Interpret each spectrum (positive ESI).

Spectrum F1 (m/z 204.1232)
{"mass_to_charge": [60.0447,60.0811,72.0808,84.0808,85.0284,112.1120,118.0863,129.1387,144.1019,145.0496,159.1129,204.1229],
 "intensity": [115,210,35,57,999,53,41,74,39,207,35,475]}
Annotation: The ion is C9H18NO4+. Elutes at 67 s.
Peaks:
204.1229 = C9H18NO4+ precursor
145.0496 = C6H9O4+ loss of C3H9N
118.0863 = C5H12NO2+ loss of C4H6O2
112.1120 = C7H14N+ loss of C2H4O4
85.0284 = C4H5O2+ loss of C5H13NO2
84.0808 = C5H10N+ loss of C4H8O4
60.0811 = C3H10N+ loss of C6H8O4
60.0447 = C2H6NO+ loss of C7H12O3

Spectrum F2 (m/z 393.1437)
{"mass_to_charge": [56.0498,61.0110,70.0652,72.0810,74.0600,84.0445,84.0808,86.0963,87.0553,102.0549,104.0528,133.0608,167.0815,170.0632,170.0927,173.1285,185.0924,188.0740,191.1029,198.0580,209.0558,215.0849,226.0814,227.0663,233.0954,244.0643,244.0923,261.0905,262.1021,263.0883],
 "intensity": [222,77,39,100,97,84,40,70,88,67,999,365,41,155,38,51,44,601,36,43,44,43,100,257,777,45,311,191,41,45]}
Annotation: C14H25N4O7S+; most likely C14H24N4O7S as [M+H]+. No structure assigned. Elutes at 87 s.
Peaks:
263.0883 = C9H15N2O7+ loss of C5H10N2S
261.0905 = C10H17N2O4S+ loss of C4H8N2O3
244.0923 = C9H14N3O5+ loss of C5H11NO2S
244.0643 = C10H14NO4S+ loss of C4H11N3O3
233.0954 = C9H17N2O3S+ loss of C5H8N2O4
227.0663 = C9H11N2O5+ loss of C5H14N2O2S
226.0814 = C9H12N3O4+ loss of C5H13NO3S
215.0849 = C9H15N2O2S+ loss of C5H10N2O5
209.0558 = C9H9N2O4+ loss of C5H16N2O3S
198.0580 = C9H12NO2S+ loss of C5H13N3O5
188.0740 = C8H14NO2S+
185.0924 = C8H13N2O3+
173.1285 = C8H17N2O2+
170.0632 = C8H12NOS+
167.0815 = C8H11N2O2+
133.0608 = C4H9N2O3+
104.0528 = C4H10NS+
102.0549 = C4H8NO2+
87.0553 = C3H7N2O+
86.0963 = C5H12N+
84.0808 = C5H10N+
84.0445 = C4H6NO+
74.0600 = C3H8NO+
72.0810 = C4H10N+
61.0110 = C2H5S+
56.0498 = C3H6N+
Ranked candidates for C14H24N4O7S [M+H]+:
Met-Glu-Asn, CSCCC(N)C(=O)NC(CCC(=O)O)C(=O)NC(CC(N)=O)C(=O)O, p=45%
not listed, p=55%

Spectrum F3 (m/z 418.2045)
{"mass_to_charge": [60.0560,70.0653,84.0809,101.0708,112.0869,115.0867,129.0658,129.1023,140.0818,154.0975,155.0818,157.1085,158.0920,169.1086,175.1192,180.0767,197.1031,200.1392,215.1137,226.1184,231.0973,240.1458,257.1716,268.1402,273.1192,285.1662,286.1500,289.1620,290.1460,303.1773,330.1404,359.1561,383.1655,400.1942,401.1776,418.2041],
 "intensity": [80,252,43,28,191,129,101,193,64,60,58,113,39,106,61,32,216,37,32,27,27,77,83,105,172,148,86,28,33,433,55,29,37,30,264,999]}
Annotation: C15H28N7O7+; most likely C15H27N7O7 as [M+H]+. No structure assigned. Likely class: Polypeptides. Elutes at 39 s.
Peaks:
418.2041 = C15H28N7O7+ precursor
401.1776 = C15H25N6O7+ loss of NH3
400.1942 = C15H26N7O6+ loss of H2O
359.1561 = C14H23N4O7+ loss of CH5N3
330.1404 = C12H20N5O6+ loss of C3H8N2O
303.1773 = C11H23N6O4+ loss of C4H5NO3
290.1460 = C10H20N5O5+ loss of C5H8N2O2
289.1620 = C10H21N6O4+ loss of C5H7NO3
286.1500 = C11H20N5O4+ loss of C4H8N2O3
273.1192 = C10H17N4O5+ loss of C5H11N3O2
268.1402 = C11H18N5O3+ loss of C4H10N2O4
257.1716 = C10H21N6O2+ loss of C5H7NO5
240.1458 = C10H18N5O2+ loss of C5H10N2O5
231.0973 = C9H15N2O5+ loss of C6H13N5O2
226.1184 = C10H16N3O3+ loss of C5H12N4O4
215.1137 = C8H15N4O3+
200.1392 = C9H18N3O2+
197.1031 = C8H13N4O2+
180.0767 = C8H10N3O2+
175.1192 = C6H15N4O2+
169.1086 = C7H13N4O+
158.0920 = C6H12N3O2+
157.1085 = C6H13N4O+
155.0818 = C7H11N2O2+
154.0975 = C7H12N3O+
140.0818 = C6H10N3O+
129.1023 = C6H13N2O+
129.0658 = C5H9N2O2+
115.0867 = C5H11N2O+
112.0869 = C5H10N3+
101.0708 = C4H9N2O+
84.0809 = C5H10N+
70.0653 = C4H8N+
Ranked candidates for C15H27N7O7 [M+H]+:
CC(N)C(=O)NCC(=O)NC(CCCNC(=N)N)C(=O)NC(CC(=O)O)C(=O)O (in silico), p=12%
not listed, p=88%

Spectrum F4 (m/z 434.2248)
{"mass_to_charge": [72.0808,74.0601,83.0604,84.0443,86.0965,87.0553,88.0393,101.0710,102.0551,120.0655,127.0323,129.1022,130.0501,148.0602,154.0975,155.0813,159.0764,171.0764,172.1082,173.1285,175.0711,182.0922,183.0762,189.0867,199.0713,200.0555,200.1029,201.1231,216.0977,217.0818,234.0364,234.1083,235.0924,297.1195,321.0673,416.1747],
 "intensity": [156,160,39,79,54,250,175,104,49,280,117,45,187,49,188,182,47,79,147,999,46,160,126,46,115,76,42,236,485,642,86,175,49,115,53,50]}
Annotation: C17H32N5O8+; most likely C17H31N5O8 as [M+H]+. No structure assigned. Likely class: Polypeptides. Elutes at 70 s.
Peaks:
235.0924 = C8H15N2O6+ loss of C9H17N3O2
234.1083 = C8H16N3O5+
234.0364 = C6H8N3O7+
217.0818 = C8H13N2O5+
216.0977 = C8H14N3O4+
201.1231 = C9H17N2O3+
200.1029 = C8H14N3O3+
200.0555 = C8H10NO5+
199.0713 = C8H11N2O4+
189.0867 = C7H13N2O4+
183.0762 = C8H11N2O3+
182.0922 = C8H12N3O2+
175.0711 = C6H11N2O4+
173.1285 = C8H17N2O2+
172.1082 = C7H14N3O2+
171.0764 = C7H11N2O3+
159.0764 = C6H11N2O3+
155.0813 = C7H11N2O2+
154.0975 = C7H12N3O+
148.0602 = C5H10NO4+
130.0501 = C5H8NO3+
129.1022 = C6H13N2O+
120.0655 = C4H10NO3+
102.0551 = C4H8NO2+
101.0710 = C4H9N2O+
88.0393 = C3H6NO2+
87.0553 = C3H7N2O+
86.0965 = C5H12N+
84.0443 = C4H6NO+
74.0601 = C3H8NO+
72.0808 = C4H10N+
Ranked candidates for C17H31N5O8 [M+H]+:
CC(C)C(NC(=O)C(N)C(C)O)C(=O)NC(CC(N)=O)C(=O)NC(C(=O)O)C(C)O (in silico), p=17%
not listed, p=83%

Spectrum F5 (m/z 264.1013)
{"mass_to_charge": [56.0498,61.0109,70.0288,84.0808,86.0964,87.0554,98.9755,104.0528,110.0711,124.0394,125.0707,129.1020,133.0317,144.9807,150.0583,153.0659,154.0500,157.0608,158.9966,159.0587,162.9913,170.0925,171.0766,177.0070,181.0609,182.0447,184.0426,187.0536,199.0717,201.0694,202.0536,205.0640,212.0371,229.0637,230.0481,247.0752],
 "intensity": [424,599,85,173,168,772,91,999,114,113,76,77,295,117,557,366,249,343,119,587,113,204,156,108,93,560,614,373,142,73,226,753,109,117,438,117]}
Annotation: C9H18N3O4S+; most likely C9H17N3O4S as [M+H]+. No structure assigned. Likely class: Carboxylic acids and derivatives. Elutes at 71 s.
Peaks:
247.0752 = C9H15N2O4S+ loss of NH3
229.0637 = C9H13N2O3S+ loss of H2O + NH3
205.0640 = C7H13N2O3S+ loss of C2H5NO
202.0536 = C8H12NO3S+ loss of CH6N2O
201.0694 = C8H13N2O2S+ loss of CH5NO2
199.0717 = C8H11N2O4+ loss of CH7NS
187.0536 = C7H11N2O2S+ loss of C2H7NO2
184.0426 = C8H10NO2S+ loss of CH8N2O2
181.0609 = C8H9N2O3+ loss of CH9NOS
171.0766 = C7H11N2O3+ loss of C2H7NOS
170.0925 = C7H12N3O2+ loss of C2H6O2S
159.0587 = C6H11N2OS+ loss of C3H7NO3
157.0608 = C6H9N2O3+ loss of C3H9NOS
154.0500 = C7H8NO3+ loss of C2H10N2OS
153.0659 = C7H9N2O2+ loss of C2H9NO2S
150.0583 = C5H12NO2S+ loss of C4H6N2O2
133.0317 = C5H9O2S+ loss of C4H9N3O2
129.1020 = C6H13N2O+ loss of C3H5NO3S
125.0707 = C6H9N2O+ loss of C3H9NO3S
124.0394 = C6H6NO2+ loss of C3H12N2O2S
110.0711 = C5H8N3+ loss of C4H10O4S
104.0528 = C4H10NS+ loss of C5H8N2O4
98.9755 = H3O4S+ loss of C9H15N3
87.0554 = C3H7N2O+ loss of C6H11NO3S
86.0964 = C5H12N+ loss of C4H6N2O4S
84.0808 = C5H10N+ loss of C4H8N2O4S
70.0288 = C3H4NO+ loss of C6H14N2O3S
61.0109 = C2H5S+
56.0498 = C3H6N+
Ranked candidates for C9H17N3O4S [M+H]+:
Asn-Met, CSCCC(NC(=O)C(N)CC(N)=O)C(=O)O, p=47%
not listed, p=53%

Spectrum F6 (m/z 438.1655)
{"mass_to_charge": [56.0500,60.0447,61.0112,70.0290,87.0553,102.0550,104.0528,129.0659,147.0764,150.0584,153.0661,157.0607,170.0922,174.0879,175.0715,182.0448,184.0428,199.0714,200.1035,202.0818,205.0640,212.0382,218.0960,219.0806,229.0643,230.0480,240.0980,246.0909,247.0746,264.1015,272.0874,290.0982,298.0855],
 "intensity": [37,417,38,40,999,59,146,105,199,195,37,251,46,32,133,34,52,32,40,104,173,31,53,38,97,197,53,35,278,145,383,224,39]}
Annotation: C15H28N5O8S+; most likely C15H27N5O8S as [M+H]+. No structure assigned. Likely class: Polypeptides. Elutes at 59 s.
Peaks:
290.0982 = C10H16N3O7+ loss of C5H12N2OS
272.0874 = C10H14N3O6+ loss of C5H14N2O2S
264.1015 = C9H18N3O4S+ loss of C6H10N2O4
247.0746 = C9H15N2O4S+ loss of C6H13N3O4
240.0980 = C10H14N3O4+ loss of C5H14N2O4S
230.0480 = C9H12NO4S+
229.0643 = C9H13N2O3S+
218.0960 = C8H16N3O2S+
202.0818 = C7H12N3O4+
184.0428 = C8H10NO2S+
175.0715 = C6H11N2O4+
170.0922 = C7H12N3O2+
157.0607 = C6H9N2O3+
150.0584 = C5H12NO2S+
147.0764 = C5H11N2O3+
129.0659 = C5H9N2O2+
104.0528 = C4H10NS+
102.0550 = C4H8NO2+
87.0553 = C3H7N2O+
70.0290 = C3H4NO+
60.0447 = C2H6NO+
Ranked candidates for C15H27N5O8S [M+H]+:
CSCCC(NC(=O)C(CC(N)=O)NC(=O)C(CO)NC(=O)C(N)CO)C(=O)O (in silico), p=20%
not listed, p=80%

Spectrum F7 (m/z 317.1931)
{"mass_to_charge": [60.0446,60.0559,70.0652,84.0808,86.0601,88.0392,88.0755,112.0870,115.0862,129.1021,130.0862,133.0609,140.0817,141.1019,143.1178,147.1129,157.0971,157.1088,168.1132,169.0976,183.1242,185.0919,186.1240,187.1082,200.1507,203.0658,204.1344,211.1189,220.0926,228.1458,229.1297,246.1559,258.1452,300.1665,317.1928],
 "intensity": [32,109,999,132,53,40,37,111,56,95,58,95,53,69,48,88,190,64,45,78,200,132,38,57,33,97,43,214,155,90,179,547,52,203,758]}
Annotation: C12H25N6O4+; most likely C12H24N6O4 as [M+H]+. No structure assigned. Elutes at 40 s.
Peaks:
317.1928 = C12H25N6O4+ precursor
300.1665 = C12H22N5O4+ loss of NH3
258.1452 = C11H20N3O4+ loss of CH5N3
246.1559 = C9H20N5O3+ loss of C3H5NO
229.1297 = C9H17N4O3+ loss of C3H8N2O
228.1458 = C9H18N5O2+ loss of C3H7NO2
211.1189 = C9H15N4O2+ loss of C3H10N2O2
204.1344 = C8H18N3O3+ loss of C4H7N3O
187.1082 = C8H15N2O3+ loss of C4H10N4O
185.0919 = C8H13N2O3+ loss of C4H12N4O
183.1242 = C8H15N4O+ loss of C4H10N2O3
169.0976 = C8H13N2O2+ loss of C4H12N4O2
168.1132 = C8H14N3O+ loss of C4H11N3O3
157.1088 = C6H13N4O+ loss of C6H12N2O3
157.0971 = C7H13N2O2+ loss of C5H12N4O2
147.1129 = C6H15N2O2+ loss of C6H10N4O2
143.1178 = C7H15N2O+ loss of C5H10N4O3
141.1019 = C7H13N2O+ loss of C5H12N4O3
140.0817 = C6H10N3O+ loss of C6H15N3O3
133.0609 = C4H9N2O3+ loss of C8H16N4O
130.0862 = C6H12NO2+ loss of C6H13N5O2
129.1021 = C6H13N2O+ loss of C6H12N4O3
115.0862 = C5H11N2O+
112.0870 = C5H10N3+
88.0392 = C3H6NO2+
86.0601 = C4H8NO+
84.0808 = C5H10N+
70.0652 = C4H8N+

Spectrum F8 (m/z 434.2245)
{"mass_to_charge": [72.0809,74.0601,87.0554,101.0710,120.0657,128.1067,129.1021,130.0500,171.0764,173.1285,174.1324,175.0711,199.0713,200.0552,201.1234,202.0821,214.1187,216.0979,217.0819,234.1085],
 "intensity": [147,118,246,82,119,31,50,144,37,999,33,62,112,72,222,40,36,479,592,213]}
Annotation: C17H32N5O8+; most likely C17H31N5O8 as [M+H]+. No structure assigned. Elutes at 46 s.
Peaks:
234.1085 = C8H16N3O5+
217.0819 = C8H13N2O5+
216.0979 = C8H14N3O4+
202.0821 = C7H12N3O4+
201.1234 = C9H17N2O3+
200.0552 = C8H10NO5+
199.0713 = C8H11N2O4+
175.0711 = C6H11N2O4+
173.1285 = C8H17N2O2+
130.0500 = C5H8NO3+
129.1021 = C6H13N2O+
120.0657 = C4H10NO3+
101.0710 = C4H9N2O+
87.0554 = C3H7N2O+
74.0601 = C3H8NO+
72.0809 = C4H10N+
Ranked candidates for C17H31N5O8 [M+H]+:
CC(C)C(NC(=O)C(N)C(C)O)C(=O)NC(CC(N)=O)C(=O)NC(C(=O)O)C(C)O (in silico), p=17%
not listed, p=83%

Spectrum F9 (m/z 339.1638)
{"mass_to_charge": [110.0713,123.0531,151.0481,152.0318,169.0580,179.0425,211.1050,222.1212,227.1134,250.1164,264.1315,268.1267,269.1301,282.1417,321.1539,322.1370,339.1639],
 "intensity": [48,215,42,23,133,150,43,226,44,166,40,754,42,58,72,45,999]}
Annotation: C13H24N4NaO5+; most likely C13H24N4O5 as [M+Na]+. No structure assigned. Elutes at 62 s.
Peaks:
339.1639 = C13H24N4NaO5+ precursor
322.1370 = C13H21N3NaO5+ loss of NH3
321.1539 = C13H22N4NaO4+ loss of H2O
282.1417 = C11H21N3NaO4+ loss of C2H3NO
268.1267 = C10H19N3NaO4+ loss of C3H5NO
264.1315 = C11H19N3NaO3+ loss of C2H5NO2
250.1164 = C10H17N3NaO3+ loss of C3H7NO2
227.1134 = C9H15N4O3+ loss of C4H9NaO2
222.1212 = C9H17N3NaO2+ loss of C4H7NO3
211.1050 = C8H16N2NaO3+ loss of C5H8N2O2
179.0425 = C6H8N2NaO3+ loss of C7H16N2O2
169.0580 = C5H10N2NaO3+ loss of C8H14N2O2
151.0481 = C5H8N2NaO2+ loss of C8H16N2O3
123.0531 = C4H8N2NaO+
110.0713 = C5H8N3+

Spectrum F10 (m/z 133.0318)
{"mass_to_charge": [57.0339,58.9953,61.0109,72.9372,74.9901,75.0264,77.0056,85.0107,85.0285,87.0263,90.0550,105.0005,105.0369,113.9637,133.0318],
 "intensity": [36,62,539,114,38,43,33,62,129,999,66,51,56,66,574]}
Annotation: C5H9O2S+; most likely C5H8O2S as [M+H]+. No structure assigned. Elutes at 61 s.
Peaks:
133.0318 = C5H9O2S+ precursor
105.0369 = C4H9OS+ loss of CO
105.0005 = C3H5O2S+ loss of C2H4
87.0263 = C4H7S+ loss of CH2O2
85.0285 = C4H5O2+ loss of CH4S
85.0107 = C4H5S+ loss of CH4O2
75.0264 = C3H7S+ loss of C2H2O2
61.0109 = C2H5S+ loss of C3H4O2
58.9953 = C2H3S+ loss of C3H6O2
Ranked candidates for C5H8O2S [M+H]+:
3-methylsulfanyloxolan-2-one, CSC1CCOC1=O, p=42%
not listed, p=58%

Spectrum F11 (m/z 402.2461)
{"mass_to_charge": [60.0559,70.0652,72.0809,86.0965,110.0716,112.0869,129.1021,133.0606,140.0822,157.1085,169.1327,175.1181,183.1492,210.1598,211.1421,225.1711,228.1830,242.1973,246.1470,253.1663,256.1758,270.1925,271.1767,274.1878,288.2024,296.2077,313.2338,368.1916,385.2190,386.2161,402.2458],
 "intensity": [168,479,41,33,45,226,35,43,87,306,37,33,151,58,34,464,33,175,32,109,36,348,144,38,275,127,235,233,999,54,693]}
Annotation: C16H32N7O5+; most likely C16H31N7O5 as [M+H]+. No structure assigned. Likely class: Polypeptides. Elutes at 74 s.
Peaks:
402.2458 = C16H32N7O5+ precursor
385.2190 = C16H29N6O5+ loss of NH3
313.2338 = C14H29N6O2+ loss of C2H3NO3
296.2077 = C14H26N5O2+ loss of C2H6N2O3
288.2024 = C12H26N5O3+ loss of C4H6N2O2
271.1767 = C12H23N4O3+ loss of C4H9N3O2
270.1925 = C12H24N5O2+ loss of C4H8N2O3
253.1663 = C12H21N4O2+ loss of C4H11N3O3
242.1973 = C11H24N5O+ loss of C5H8N2O4
225.1711 = C11H21N4O+ loss of C5H11N3O4
210.1598 = C11H20N3O+ loss of C5H12N4O4
183.1492 = C10H19N2O+
157.1085 = C6H13N4O+
140.0822 = C6H10N3O+
133.0606 = C4H9N2O3+
112.0869 = C5H10N3+
110.0716 = C5H8N3+
72.0809 = C4H10N+
70.0652 = C4H8N+

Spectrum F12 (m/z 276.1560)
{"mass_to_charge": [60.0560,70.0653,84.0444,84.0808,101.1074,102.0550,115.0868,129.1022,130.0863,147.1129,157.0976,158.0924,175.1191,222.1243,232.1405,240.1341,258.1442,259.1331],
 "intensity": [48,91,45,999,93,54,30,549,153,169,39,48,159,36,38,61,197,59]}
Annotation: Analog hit: Lysyl-serine | NCCCCC(N)C(=O)NC(CO)C(=O)O | [M+H]+ | delta +42.0106 | +C2H2O. So [M+H]+ of C11H21N3O5. The link is tentative. Elutes at 37 s.
Peaks:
258.1442 = C11H20N3O4+ loss of H2O
147.1129 = C6H15N2O2+ loss of C5H7NO3
130.0863 = C6H12NO2+ loss of C5H10N2O3
129.1022 = C6H13N2O+ loss of C5H9NO4
101.1074 = C5H13N2+ loss of C6H9NO5
84.0808 = C5H10N+ loss of C6H12N2O5

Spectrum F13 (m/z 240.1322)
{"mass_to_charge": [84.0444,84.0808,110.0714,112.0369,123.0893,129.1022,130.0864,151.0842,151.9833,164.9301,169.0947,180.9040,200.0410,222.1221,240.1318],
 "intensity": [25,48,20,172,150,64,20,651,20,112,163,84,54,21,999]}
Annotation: C9H19N3NaO3+; most likely C9H19N3O3 as [M+Na]+. No structure assigned. Likely class: Carboxylic acids and derivatives. Elutes at 35 s.
Peaks:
240.1318 = C9H19N3NaO3+ precursor
169.0947 = C6H14N2NaO2+ loss of C3H5NO
151.0842 = C6H12N2NaO+ loss of C3H7NO2
129.1022 = C6H13N2O+ loss of C3H6NNaO2
123.0893 = C5H12N2Na+ loss of C4H7NO3
112.0369 = C3H7NNaO2+ loss of C6H12N2O
84.0808 = C5H10N+ loss of C4H9N2NaO3
Ranked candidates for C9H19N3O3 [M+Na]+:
Ala-Lys, CC(N)C(=O)NC(CCCCN)C(=O)O, p=25%
lysyl-alanine, CC(NC(=O)C(N)CCCCN)C(=O)O, p=8%
not listed, p=67%

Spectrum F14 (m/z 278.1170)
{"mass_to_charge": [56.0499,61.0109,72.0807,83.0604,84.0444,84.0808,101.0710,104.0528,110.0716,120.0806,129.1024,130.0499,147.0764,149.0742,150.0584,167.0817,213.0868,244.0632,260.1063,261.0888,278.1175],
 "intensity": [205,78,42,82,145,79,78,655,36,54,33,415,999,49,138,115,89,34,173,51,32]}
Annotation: C10H20N3O4S+; most likely C10H19N3O4S as [M+H]+. No structure assigned. Likely class: Carboxylic acids and derivatives. Elutes at 79 s.
Peaks:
278.1175 = C10H20N3O4S+ precursor
260.1063 = C10H18N3O3S+ loss of H2O
213.0868 = C9H13N2O4+ loss of CH7NS
167.0817 = C8H11N2O2+ loss of C2H9NO2S
150.0584 = C5H12NO2S+ loss of C5H8N2O2
149.0742 = C5H13N2OS+ loss of C5H7NO3
147.0764 = C5H11N2O3+ loss of C5H9NOS
130.0499 = C5H8NO3+ loss of C5H12N2OS
120.0806 = C8H10N+ loss of C2H10N2O4S
104.0528 = C4H10NS+ loss of C6H10N2O4
101.0710 = C4H9N2O+ loss of C6H11NO3S
84.0808 = C5H10N+ loss of C5H10N2O4S
84.0444 = C4H6NO+ loss of C6H14N2O3S
83.0604 = C4H7N2+ loss of C6H13NO4S
72.0807 = C4H10N+
61.0109 = C2H5S+
56.0499 = C3H6N+
Ranked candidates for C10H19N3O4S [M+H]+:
Gln-Met, CSCCC(NC(=O)C(N)CCC(N)=O)C(=O)O, p=23%
not listed, p=77%

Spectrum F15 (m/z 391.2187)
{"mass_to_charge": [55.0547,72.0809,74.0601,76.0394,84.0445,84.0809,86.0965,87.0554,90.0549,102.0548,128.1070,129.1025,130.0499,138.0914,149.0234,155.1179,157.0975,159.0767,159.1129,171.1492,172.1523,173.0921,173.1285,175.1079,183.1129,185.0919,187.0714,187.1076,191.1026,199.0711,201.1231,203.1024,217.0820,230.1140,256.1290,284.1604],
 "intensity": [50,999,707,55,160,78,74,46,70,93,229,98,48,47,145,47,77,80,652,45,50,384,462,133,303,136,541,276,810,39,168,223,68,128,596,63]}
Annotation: C16H31N4O7+; most likely C16H30N4O7 as [M+H]+. No structure assigned. Likely class: Polypeptides. Elutes at 65 s.
Peaks:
284.1604 = C13H22N3O4+ loss of C3H9NO3
256.1290 = C11H18N3O4+ loss of C5H13NO3
230.1140 = C9H16N3O4+ loss of C7H15NO3
217.0820 = C8H13N2O5+ loss of C8H18N2O2
203.1024 = C8H15N2O4+ loss of C8H16N2O3
201.1231 = C9H17N2O3+ loss of C7H14N2O4
191.1026 = C7H15N2O4+
187.1076 = C8H15N2O3+
187.0714 = C7H11N2O4+
185.0919 = C8H13N2O3+
183.1129 = C9H15N2O2+
175.1079 = C7H15N2O3+
173.1285 = C8H17N2O2+
173.0921 = C7H13N2O3+
171.1492 = C9H19N2O+
159.1129 = C7H15N2O2+
159.0767 = C6H11N2O3+
157.0975 = C7H13N2O2+
155.1179 = C8H15N2O+
149.0234 = C8H5O3+
138.0914 = C8H12NO+
130.0499 = C5H8NO3+
129.1025 = C6H13N2O+
128.1070 = C7H14NO+
102.0548 = C4H8NO2+
90.0549 = C3H8NO2+
87.0554 = C3H7N2O+
86.0965 = C5H12N+
84.0809 = C5H10N+
84.0445 = C4H6NO+
76.0394 = C2H6NO2+
74.0601 = C3H8NO+
72.0809 = C4H10N+
55.0547 = C4H7+
Ranked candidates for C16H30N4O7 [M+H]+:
CC(NC(=O)C(NC(=O)C(NC(=O)C(N)C(C)C)C(C)O)C(C)O)C(=O)O (in silico), p=12%
not listed, p=88%

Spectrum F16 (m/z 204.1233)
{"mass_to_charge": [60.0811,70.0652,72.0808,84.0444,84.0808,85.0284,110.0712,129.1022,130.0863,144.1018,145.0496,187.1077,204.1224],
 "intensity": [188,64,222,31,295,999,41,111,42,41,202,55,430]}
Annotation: The ion is C9H18NO4+. Elutes at 42 s.
Peaks:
204.1224 = C9H18NO4+ precursor
145.0496 = C6H9O4+ loss of C3H9N
144.1018 = C7H14NO2+ loss of C2H4O2
130.0863 = C6H12NO2+ loss of C3H6O2
85.0284 = C4H5O2+ loss of C5H13NO2
84.0808 = C5H10N+ loss of C4H8O4
72.0808 = C4H10N+ loss of C5H8O4
70.0652 = C4H8N+ loss of C5H10O4
60.0811 = C3H10N+ loss of C6H8O4

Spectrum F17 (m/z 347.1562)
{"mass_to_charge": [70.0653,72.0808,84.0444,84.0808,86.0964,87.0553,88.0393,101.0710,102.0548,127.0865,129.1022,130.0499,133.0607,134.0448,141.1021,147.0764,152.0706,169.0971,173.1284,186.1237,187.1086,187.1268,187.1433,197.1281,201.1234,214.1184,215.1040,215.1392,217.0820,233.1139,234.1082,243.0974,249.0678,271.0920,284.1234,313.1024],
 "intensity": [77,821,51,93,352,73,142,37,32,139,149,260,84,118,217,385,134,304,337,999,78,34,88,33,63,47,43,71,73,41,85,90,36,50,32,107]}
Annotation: C13H23N4O7+; most likely C13H22N4O7 as [M+H]+. No structure assigned. Elutes at 87 s.
Peaks:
271.0920 = C11H15N2O6+ loss of C2H8N2O
243.0974 = C10H15N2O5+ loss of C3H8N2O2
234.1082 = C8H16N3O5+ loss of C5H7NO2
233.1139 = C9H17N2O5+ loss of C4H6N2O2
217.0820 = C8H13N2O5+ loss of C5H10N2O2
215.1392 = C10H19N2O3+ loss of C3H4N2O4
214.1184 = C9H16N3O3+ loss of C4H7NO4
201.1234 = C9H17N2O3+ loss of C4H6N2O4
187.1433 = C9H19N2O2+ loss of C4H4N2O5
187.1086 = C8H15N2O3+ loss of C5H8N2O4
186.1237 = C8H16N3O2+ loss of C5H7NO5
173.1284 = C8H17N2O2+ loss of C5H6N2O5
169.0971 = C8H13N2O2+ loss of C5H10N2O5
152.0706 = C8H10NO2+ loss of C5H13N3O5
147.0764 = C5H11N2O3+
141.1021 = C7H13N2O+
134.0448 = C4H8NO4+
133.0607 = C4H9N2O3+
130.0499 = C5H8NO3+
129.1022 = C6H13N2O+
127.0865 = C6H11N2O+
88.0393 = C3H6NO2+
87.0553 = C3H7N2O+
86.0964 = C5H12N+
84.0808 = C5H10N+
84.0444 = C4H6NO+
72.0808 = C4H10N+
70.0653 = C4H8N+

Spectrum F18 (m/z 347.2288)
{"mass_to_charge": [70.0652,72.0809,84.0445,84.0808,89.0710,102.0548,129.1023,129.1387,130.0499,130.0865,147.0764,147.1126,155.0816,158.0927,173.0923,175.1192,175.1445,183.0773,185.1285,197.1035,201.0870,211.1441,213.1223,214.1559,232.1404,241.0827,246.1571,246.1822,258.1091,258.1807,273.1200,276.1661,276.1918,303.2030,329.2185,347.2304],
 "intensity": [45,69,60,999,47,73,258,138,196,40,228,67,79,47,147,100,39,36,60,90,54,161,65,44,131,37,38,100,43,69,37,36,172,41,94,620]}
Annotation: C15H31N4O5+; most likely C15H30N4O5 as [M+H]+. No structure assigned. Elutes at 40 s.
Peaks:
347.2304 = C15H31N4O5+ precursor
329.2185 = C15H29N4O4+ loss of H2O
303.2030 = C13H27N4O4+ loss of C2H4O
276.1918 = C12H26N3O4+ loss of C3H5NO
258.1807 = C12H24N3O3+ loss of C3H7NO2
211.1441 = C11H19N2O2+ loss of C4H12N2O3
201.0870 = C8H13N2O4+ loss of C7H18N2O
185.1285 = C9H17N2O2+ loss of C6H14N2O3
175.1192 = C6H15N4O2+ loss of C9H16O3
173.0923 = C7H13N2O3+ loss of C8H18N2O2
158.0927 = C6H12N3O2+ loss of C9H19NO3
155.0816 = C7H11N2O2+ loss of C8H20N2O3
147.1126 = C6H15N2O2+
147.0764 = C5H11N2O3+
130.0865 = C6H12NO2+
130.0499 = C5H8NO3+
129.1387 = C7H17N2+
129.1023 = C6H13N2O+
102.0548 = C4H8NO2+
89.0710 = C3H9N2O+
84.0808 = C5H10N+
84.0445 = C4H6NO+
72.0809 = C4H10N+
70.0652 = C4H8N+

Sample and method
Organism listed for the study: Mammalia
Instrument: Q Exactive
Preparation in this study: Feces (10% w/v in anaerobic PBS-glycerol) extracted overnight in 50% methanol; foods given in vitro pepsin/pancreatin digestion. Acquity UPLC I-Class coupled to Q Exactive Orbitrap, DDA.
Material: in vitro digested food
Method: LC-MS/MS, Q Exactive, DDA
Extract: 50% methanol
Dataset: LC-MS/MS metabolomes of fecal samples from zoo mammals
